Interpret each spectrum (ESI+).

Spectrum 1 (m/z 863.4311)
70.0660:100.00 "C4H8N+"
72.0814:6.77 "C4H10N+"
120.0814:43.19 "C8H10N+"
141.1027:33.33 "C7H13N2O+"
169.0978:42.75 "C8H13N2O2+"
199.1088:32.15 "C9H15N2O3+"
217.1337:22.64 "C13H17N2O+"
223.1079:14.29 "C11H15N2O3+"
227.1031:99.32 "C10H15N2O4+"
245.1287:17.54 "C14H17N2O2+"
316.1656:5.62
322.1768:5.27 "C16H24N3O4+"
326.1716:52.98 "C15H24N3O5+"
374.1721:5.09 "C19H24N3O5+"
397.2101:6.75
445.2451:4.63
471.2272:4.49 "C25H27N8O2+"
473.2400:15.09
548.2740:41.80 "C26H38N5O8+"
613.3340:4.69
641.3316:23.55 "C32H45N6O8+"
863.4304:41.72 "precursor"
Ion C43H59N8O11+, likely [M+H]+ of C43H58N8O11; structure open. RT = 9.6 min

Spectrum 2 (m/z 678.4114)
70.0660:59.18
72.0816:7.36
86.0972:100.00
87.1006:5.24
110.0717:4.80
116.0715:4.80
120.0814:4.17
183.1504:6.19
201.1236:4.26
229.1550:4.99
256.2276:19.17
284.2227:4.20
Unassigned. RT = 9.6 min

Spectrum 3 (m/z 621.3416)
70.0660:24.88 "C4H8N+"
84.0816:11.30 "C5H10N+"
132.0812:70.56 "C9H10N+"
167.0820:13.42 "C8H11N2O2+"
183.1497:7.90 "C10H19N2O+"
201.1392:100.00 "C13H17N2+"
229.1341:50.88 "C14H17N2O+"
257.1291:85.89 "C15H17N2O2+"
264.1351:6.11 "C13H18N3O3+"
314.1507:4.41 "C17H20N3O3+"
349.2240:17.13 "C18H29N4O3+"
354.1826:5.39 "C20H24N3O3+"
377.2186:5.02 "C19H29N4O4+"
411.2035:30.32 "C22H27N4O4+"
508.2560:4.44 "C27H34N5O5+ loss of C6H11NO"
593.3458:19.32 "C32H45N6O5+ loss of CO"
621.3413:11.24 "precursor"
Ion C33H45N6O6+, likely [M+H]+ of C33H44N6O6; structure open. RT = 9.8 min

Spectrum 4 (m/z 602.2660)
70.0660:100.00 "C4H8N+"
116.0712:20.91 "C5H10NO2+"
120.0814:5.49 "C8H10N+"
167.0821:6.98 "C8H11N2O2+"
217.1342:47.29 "C13H17N2O+"
229.1551:6.39 "C11H21N2O3+"
245.1291:18.01 "C14H17N2O2+"
340.1336:15.78 "C15H22N3O4S+"
360.1925:6.94
459.2083:5.59 "C23H31N4O4S+ loss of C6H9NO3"
Ion C29H40N5O7S+, likely [M+H]+ of C29H39N5O7S; structure open. RT = 9.8 min.
Chance of each structure for C29H39N5O7S [M+H]+: 21% CSCCC(NC(=O)C1CCC(=O)N1)C(=O)N1CCCC1C(=O)NC(Cc1ccccc1)C(=O)N1CCCC1C(=O)O (in silico); 79% not listed

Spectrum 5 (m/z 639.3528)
70.0660:40.09 "C4H8N+"
72.0816:5.78 "C4H10N+"
84.0815:14.95 "C5H10N+"
86.0972:8.60 "C5H12N+"
120.0815:5.59 "C8H10N+"
132.0812:71.68 "C9H10N+"
167.0820:12.32 "C8H11N2O2+"
201.1393:100.00 "C13H17N2+"
229.1342:53.81 "C14H17N2O+"
229.1551:16.89 "C11H21N2O3+"
257.1292:65.09 "C15H17N2O2+"
298.1774:4.64 "C14H24N3O4+"
395.2302:19.78 "C19H31N4O5+"
411.2040:11.94 "C22H27N4O4+"
542.2980:6.44 "C28H40N5O6+ loss of C5H7NO"
639.3536:27.42 "precursor"
Ion C33H47N6O7+, likely [M+H]+ of C33H46N6O7; structure open. RT = 9.9 min

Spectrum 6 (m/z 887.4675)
70.0660:100.00 "C4H8N+"
120.0813:23.66 "C8H10N+"
136.0761:28.47 "C8H10NO+"
155.0820:84.38 "C7H11N2O2+"
183.1499:84.08 "C10H19N2O+"
211.1447:19.23 "C11H19N2O2+"
217.1341:17.58 "C13H17N2O+"
229.1551:5.37 "C11H21N2O3+"
233.1295:22.17 "C13H17N2O2+"
240.1711:20.58 "C12H22N3O2+"
245.1286:12.92 "C14H17N2O2+"
252.1352:33.47 "C12H18N3O3+"
261.1243:22.06 "C14H17N2O3+"
268.1661:4.95 "C13H22N3O3+"
337.2242:91.16
365.2193:58.15
390.1816:5.74 "C23H24N3O3+"
408.1935:5.58
480.2835:41.11 "C23H38N5O6+"
627.3536:9.12
772.4048:10.60 "C41H54N7O8+ loss of C5H9NO2"
887.4705:76.86 "precursor"
Ion C46H63N8O10+, likely [M+H]+ of C46H62N8O10; structure open. Class: Carboxylic acids and derivatives. RT = 9.9 min.
Chance of each structure for C46H62N8O10 [M+H]+: 49% CCC(C)C(NC(=O)C1CCCN1C(=O)CNC(=O)C1CCCN1C(=O)C(Cc1ccccc1)NC(=O)C1CCCN1C(=O)C(N)Cc1ccc(O)cc1)C(=O)N1CCCC1C(=O)O; 4% CC(C)CC(NC(=O)C1CCCN1C(=O)CNC(=O)C1CCCN1C(=O)C(Cc1ccccc1)NC(=O)C1CCCN1C(=O)C(N)Cc1ccc(O)cc1)C(=O)N1CCCC1C(=O)O (in silico); 47% not listed

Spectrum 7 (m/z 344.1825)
70.0660:100.00 "C4H8N+"
86.0971:4.09 "C5H12N+"
183.1133:4.52 "C9H15N2O2+ loss of C6H11NO4"
199.1084:31.13 "C9H15N2O3+ loss of C6H11NO3"
227.1032:25.90 "C10H15N2O4+ loss of C5H11NO2"
229.1189:15.58 "C10H17N2O4+ loss of C5H9NO2"
344.1826:12.40 "precursor"
Ion C15H26N3O6+, likely [M+H]+ of C15H25N3O6; structure open. RT = 10.0 min.
Chance of each structure for C15H25N3O6 [M+H]+: 59% Pro-Glu-Val, CC(C)C(NC(=O)C(CCC(=O)O)NC(=O)C1CCCN1)C(=O)O; 41% not listed

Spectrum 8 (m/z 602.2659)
70.0660:100.00 "C4H8N+"
72.0816:6.51 "C4H10N+"
116.0712:20.09 "C5H10NO2+"
120.0814:4.39 "C8H10N+"
136.0761:6.60 "C8H10NO+"
167.0820:6.59 "C8H11N2O2+"
217.1341:47.34 "C13H17N2O+"
229.1549:5.67 "C11H21N2O3+"
230.1140:5.58 "C9H16N3O4+"
245.1290:14.62 "C14H17N2O2+"
340.1332:13.82 "C15H22N3O4S+"
360.1926:7.27
459.2076:5.71 "C23H31N4O4S+ loss of C6H9NO3"
Ion C29H40N5O7S+, likely [M+H]+ of C29H39N5O7S; structure open. RT = 10.2 min.
Chance of each structure for C29H39N5O7S [M+H]+: 21% CSCCC(NC(=O)C1CCC(=O)N1)C(=O)N1CCCC1C(=O)NC(Cc1ccccc1)C(=O)N1CCCC1C(=O)O (in silico); 79% not listed

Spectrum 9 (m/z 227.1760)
86.0972:100.00 "C5H12N+ loss of C7H11NO2"
98.9760:5.73
114.0919:12.52 "C6H12NO+ loss of C6H11NO"
154.1594:20.90 "C10H20N+ loss of C2H3NO2"
182.1545:19.91 "C11H20NO+ loss of CH3NO"
199.1811:16.75 "C11H23N2O+ loss of CO"
227.1760:60.99 "precursor"
Composition C12H23N2O2+; not identified further. RT = 10.2 min

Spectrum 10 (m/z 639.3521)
70.0660:28.42 "C4H8N+"
72.0816:5.47 "C4H10N+"
84.0815:16.13 "C5H10N+"
86.0972:5.53 "C5H12N+"
132.0812:72.80 "C9H10N+"
167.0820:13.64 "C8H11N2O2+"
201.1392:100.00 "C13H17N2+"
229.1342:50.63 "C14H17N2O+"
229.1550:19.12 "C11H21N2O3+"
257.1292:68.31 "C15H17N2O2+"
298.1772:6.75 "C14H24N3O4+"
314.1508:4.11 "C17H20N3O3+"
349.2249:4.03 "C18H29N4O3+"
395.2296:16.75 "C19H31N4O5+"
411.2033:14.60 "C22H27N4O4+"
639.3526:23.38 "precursor"
Ion C33H47N6O7+, likely [M+H]+ of C33H46N6O7; structure open. RT = 10.2 min

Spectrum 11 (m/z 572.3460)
70.0660:100.00 "C4H8N+"
72.0816:17.03 "C4H10N+"
86.0971:8.34 "C5H12N+"
98.0606:7.75 "C5H8NO+"
120.0812:11.19 "C8H10N+"
126.0552:6.93 "C6H8NO2+"
136.0760:4.45 "C8H10NO+"
155.0822:4.29 "C7H11N2O2+"
169.1339:23.49 "C9H17N2O+"
197.1291:20.43 "C10H17N2O2+"
217.1342:15.47 "C13H17N2O+"
229.1548:6.30 "C11H21N2O3+"
245.1292:9.96 "C14H17N2O2+"
279.1701:4.89
376.2242:12.07 "C20H30N3O4+ loss of C10H16N2O2"
473.2771:34.35 "C25H37N4O5+ loss of C5H9NO"
564.2639:4.78
572.3456:7.00 "precursor"
Ion C30H46N5O6+, likely [M+H]+ of C30H45N5O6; structure open. RT = 10.2 min.
Chance of each structure for C30H45N5O6 [M+H]+: 60% CC(C)CC(NC(=O)C(Cc1ccccc1)NC(=O)C1CCCN1C(=O)C1CCCN1C(=O)C(N)C(C)C)C(=O)O; 40% not listed

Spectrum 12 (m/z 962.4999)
70.0660:97.22 "C4H8N+"
72.0815:7.42 "C4H10N+"
120.0813:15.11 "C8H10N+"
183.1139:4.62 "C9H15N2O2+"
199.1083:25.61 "C9H15N2O3+"
217.1341:35.45 "C13H17N2O+"
223.1089:4.66 "C11H15N2O3+"
227.1033:100.00 "C10H15N2O4+"
245.1291:26.37 "C14H17N2O2+"
247.1450:4.70 "C14H19N2O2+"
298.1765:6.38 "C14H24N3O4+"
326.1725:56.01
445.2460:7.56
471.2253:13.99
473.2436:5.65
548.2726:46.56
570.2940:7.23
740.3994:7.71 "C37H54N7O9+"
792.3959:51.27
863.4276:5.60
947.2585:4.58
962.4918:6.36 "precursor"
Ion C48H68N9O12+, likely [M+H]+ of C48H67N9O12; structure open. RT = 10.4 min

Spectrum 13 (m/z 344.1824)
70.0660:100.00 "C4H8N+"
183.1132:7.06 "C9H15N2O2+ loss of C6H11NO4"
199.1083:29.57 "C9H15N2O3+ loss of C6H11NO3"
227.1031:37.16 "C10H15N2O4+ loss of C5H11NO2"
229.1188:17.03 "C10H17N2O4+ loss of C5H9NO2"
344.1825:17.24 "precursor"
Ion C15H26N3O6+, likely [M+H]+ of C15H25N3O6; structure open. Class: Carboxylic acids and derivatives. RT = 10.5 min.
Chance of each structure for C15H25N3O6 [M+H]+: 59% Pro-Glu-Val, CC(C)C(NC(=O)C(CCC(=O)O)NC(=O)C1CCCN1)C(=O)O; 41% not listed

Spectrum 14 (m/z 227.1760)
86.0972:96.78 "C5H12N+ loss of C7H11NO2"
114.0919:11.97 "C6H12NO+ loss of C6H11NO"
154.1595:14.23 "C10H20N+ loss of C2H3NO2"
182.1545:36.57 "C11H20NO+ loss of CH3NO"
199.1811:17.74 "C11H23N2O+ loss of CO"
227.1760:100.00 "precursor"
Composition C12H23N2O2+; not identified further. Class: Carboxylic acids and derivatives. RT = 10.5 min

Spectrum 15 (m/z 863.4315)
70.0660:100.00 "C4H8N+"
72.0817:6.05 "C4H10N+"
120.0813:40.60 "C8H10N+"
141.1026:25.51 "C7H13N2O+"
169.0976:19.70 "C8H13N2O2+"
199.1085:24.24 "C9H15N2O3+"
217.1342:20.75 "C13H17N2O+"
223.1086:4.60 "C11H15N2O3+"
227.1032:81.40 "C10H15N2O4+"
244.1295:4.48 "C10H18N3O4+"
245.1288:17.74 "C14H17N2O2+"
247.1450:4.99 "C14H19N2O2+"
298.1553:5.04 "C17H20N3O2+"
326.1719:36.23 "C15H24N3O5+"
548.2736:24.61 "C26H38N5O8+"
641.3299:11.35 "C32H45N6O8+"
863.4335:23.24 "precursor"
Ion C43H59N8O11+, likely [M+H]+ of C43H58N8O11; structure open. RT = 10.6 min

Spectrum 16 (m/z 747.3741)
70.0660:100.00 "C4H8N+"
72.0816:5.62 "C4H10N+"
86.0972:22.51 "C5H12N+"
116.0712:8.91 "C5H10NO2+"
136.0761:6.29 "C8H10NO+"
213.1240:10.43 "C10H17N2O3+"
233.1290:49.12 "C13H17N2O2+"
261.1245:20.15 "C14H17N2O3+"
376.1871:8.41 "C19H26N3O5+"
469.2450:6.22
Ion C39H51N6O9+, likely [M+H]+ of C39H50N6O9; structure open. Class: Polypeptides. RT = 10.6 min.
Chance of each structure for C39H50N6O9 [M+H]+: 10% CC(C)CC(NC(=O)C(Cc1ccccc1)NC(=O)C1CCC(=O)N1)C(=O)N1CCCC1C(=O)NC(Cc1ccc(O)cc1)C(=O)N1CCCC1C(=O)O (in silico); 90% not listed

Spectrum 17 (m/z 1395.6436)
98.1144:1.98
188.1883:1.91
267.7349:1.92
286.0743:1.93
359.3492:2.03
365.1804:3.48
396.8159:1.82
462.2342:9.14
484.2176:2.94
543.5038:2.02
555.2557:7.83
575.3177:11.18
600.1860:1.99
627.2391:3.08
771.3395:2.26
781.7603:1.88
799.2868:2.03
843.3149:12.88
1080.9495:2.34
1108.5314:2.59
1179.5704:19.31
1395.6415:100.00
No annotation. RT = 10.7 min

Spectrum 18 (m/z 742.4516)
70.0660:100.00 "C4H8N+"
72.0816:16.67 "C4H10N+"
84.0450:4.77 "C4H6NO+"
86.0971:25.54 "C5H12N+"
120.0814:19.17 "C8H10N+"
127.0870:20.29 "C6H11N2O+"
155.0822:20.69 "C7H11N2O2+"
171.0766:15.05 "C7H11N2O3+"
183.1498:42.33 "C10H19N2O+"
211.1447:45.41 "C11H19N2O2+"
217.1340:14.05 "C13H17N2O+"
231.1707:6.61 "C11H23N2O3+"
245.1292:6.59 "C14H17N2O2+"
247.0755:11.15 "C17H11O2+"
324.2285:5.81 "C17H30N3O3+"
441.3086:27.17 "C22H41N4O5+"
484.2925:5.18
512.2882:12.71 "C27H38N5O5+"
597.3782:5.30 "C32H49N6O5+ loss of C6H11NO3"
625.3720:13.34 "C33H49N6O6+ loss of C5H11NO2"
742.4500:4.97 "precursor"
Ion C38H60N7O8+, likely [M+H]+ of C38H59N7O8; structure open. RT = 10.7 min.
Chance of each structure for C38H59N7O8 [M+H]+: 48% CCC(C)C(NC(=O)C(NC(=O)C1CCCN1C(=O)C(Cc1ccccc1)NC(=O)C1CCCN1C(=O)CN)C(C)CC)C(=O)NC(C(=O)O)C(C)C; 12% CCC(C)C(NC(=O)C1CCCN1C(=O)C(Cc1ccccc1)NC(=O)C1CCCN1C(=O)CN)C(=O)NC(CC(C)C)C(=O)NC(C(=O)O)C(C)C; 40% not listed

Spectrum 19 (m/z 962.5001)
70.0660:87.26 "C4H8N+"
72.0816:9.09 "C4H10N+"
120.0814:21.95 "C8H10N+"
169.0976:6.27 "C8H13N2O2+"
199.1084:24.07 "C9H15N2O3+"
217.1340:42.53 "C13H17N2O+"
223.1084:7.45 "C11H15N2O3+"
227.1031:100.00 "C10H15N2O4+"
245.1290:26.05 "C14H17N2O2+"
298.1764:6.51 "C14H24N3O4+"
326.1714:48.19 "C15H24N3O5+"
445.2457:7.28
471.2249:11.97
473.2419:6.49
548.2724:58.64
570.2925:13.38
740.4025:15.08
792.3935:47.53
887.4666:7.72 "C46H63N8O10+ loss of C2H5NO2"
962.4960:10.52 "precursor"
Ion C48H68N9O12+, likely [M+H]+ of C48H67N9O12; structure open. Class: Carboxylic acids and derivatives. RT = 10.8 min

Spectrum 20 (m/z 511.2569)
70.0660:47.73 "C4H8N+"
72.0816:4.81 "C4H10N+"
86.0972:7.23 "C5H12N+"
130.0654:10.18 "C9H8N+"
136.0761:4.19 "C8H10NO+"
183.1499:4.27 "C10H19N2O+"
227.1185:62.60 "C14H15N2O+"
229.1551:14.25 "C11H21N2O3+"
230.1139:4.93 "C9H16N3O4+"
255.1135:100.00 "C15H15N2O2+"
283.1085:46.88 "C16H15N2O3+"
380.1609:5.07 "C21H22N3O4+ loss of C6H13NO2"
Ion C27H35N4O6+, likely [M+H]+ of C27H34N4O6; structure open. RT = 10.9 min

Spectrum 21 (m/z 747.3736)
70.0660:100.00 "C4H8N+"
86.0972:27.86 "C5H12N+"
116.0711:8.19 "C5H10NO2+"
120.0815:5.42 "C8H10N+"
136.0762:7.21 "C8H10NO+"
233.1290:66.75 "C13H17N2O2+"
261.1242:24.74 "C14H17N2O3+"
376.1882:14.59 "C19H26N3O5+"
469.2471:7.57 "C25H33N4O5+"
Ion C39H51N6O9+, likely [M+H]+ of C39H50N6O9; structure open. RT = 11.0 min.
Chance of each structure for C39H50N6O9 [M+H]+: 10% CC(C)CC(NC(=O)C(Cc1ccccc1)NC(=O)C1CCC(=O)N1)C(=O)N1CCCC1C(=O)NC(Cc1ccc(O)cc1)C(=O)N1CCCC1C(=O)O (in silico); 90% not listed

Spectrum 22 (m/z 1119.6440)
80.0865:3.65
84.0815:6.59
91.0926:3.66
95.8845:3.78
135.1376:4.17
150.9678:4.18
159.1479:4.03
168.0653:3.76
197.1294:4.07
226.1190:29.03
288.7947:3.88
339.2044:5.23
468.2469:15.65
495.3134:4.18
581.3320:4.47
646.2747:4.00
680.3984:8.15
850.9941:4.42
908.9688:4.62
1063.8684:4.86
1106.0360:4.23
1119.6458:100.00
Not annotated. RT = 11.0 min

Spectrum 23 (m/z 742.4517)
70.0660:100.00 "C4H8N+"
86.0972:33.86 "C5H12N+"
120.0813:18.85 "C8H10N+"
127.0872:25.12 "C6H11N2O+"
155.0818:32.15 "C7H11N2O2+"
183.1497:81.10 "C10H19N2O+"
211.1447:66.65 "C11H19N2O2+"
217.1339:4.92 "C13H17N2O+"
223.1444:4.54 "C12H19N2O2+"
229.1552:4.43 "C11H21N2O3+"
231.1710:15.87 "C11H23N2O3+"
245.1291:10.39 "C14H17N2O2+"
284.1399:17.27 "C16H18N3O2+"
302.1503:7.98 "C16H20N3O3+"
324.2289:14.59 "C17H30N3O3+"
371.2101:4.39
399.2050:4.99 "C21H27N4O4+"
441.3093:28.76 "C22H41N4O5+"
473.2776:12.71 "C25H37N4O5+"
484.2934:9.79
625.3721:13.54 "C33H49N6O6+ loss of C5H11NO2"
742.4537:8.22 "precursor"
Ion C38H60N7O8+, likely [M+H]+ of C38H59N7O8; structure open. RT = 11.1 min.
Chance of each structure for C38H59N7O8 [M+H]+: 48% CCC(C)C(NC(=O)C(NC(=O)C1CCCN1C(=O)C(Cc1ccccc1)NC(=O)C1CCCN1C(=O)CN)C(C)CC)C(=O)NC(C(=O)O)C(C)C; 12% CCC(C)C(NC(=O)C1CCCN1C(=O)C(Cc1ccccc1)NC(=O)C1CCCN1C(=O)CN)C(=O)NC(CC(C)C)C(=O)NC(C(=O)O)C(C)C; 40% not listed

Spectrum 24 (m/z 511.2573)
70.0660:24.80 "C4H8N+"
130.0652:8.29 "C9H8N+"
227.1184:52.73 "C14H15N2O+"
229.1551:15.21 "C11H21N2O3+"
255.1134:100.00 "C15H15N2O2+"
283.1083:39.50 "C16H15N2O3+"
380.1615:6.90 "C21H22N3O4+ loss of C6H13NO2"
Ion C27H35N4O6+, likely [M+H]+ of C27H34N4O6; structure open. RT = 11.2 min

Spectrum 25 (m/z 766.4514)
70.0660:92.48 "C4H8N+"
72.0817:11.25 "C4H10N+"
86.0972:11.61 "C5H12N+"
110.0718:9.09 "C5H8N3+"
126.0555:4.11 "C6H8NO2+"
153.1391:4.14 "C9H17N2+"
169.1341:13.20 "C9H17N2O+"
181.1342:9.46 "C10H17N2O+"
195.1138:9.43 "C10H15N2O2+"
197.1291:14.44 "C10H17N2O2+"
209.1293:26.86 "C11H17N2O2+"
263.1397:63.57 "C14H19N2O3+"
308.1975:14.37 "C16H26N3O3+"
360.1926:100.00 "C19H26N3O4+"
407.2658:4.23
Ion C40H60N7O8+, likely [M+H]+ of C40H59N7O8; structure open. RT = 12.1 min

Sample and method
Species: Pseudomonas monteilii
Instrument: Q Exactive
Study design: Soil bacterial isolates from a citizen-science antibiotic discovery project were grown and extracted for LC-MS/MS. The dataset was used to mine non-ribosomal peptides by matching spectra to genomes. Runs are one per strain plus blanks or controls, with no treatment groups.
Preparation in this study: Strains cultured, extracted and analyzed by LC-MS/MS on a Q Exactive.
Strain: AAU-SR45B
Data set: Tiny Earth JGI strains Batch 1
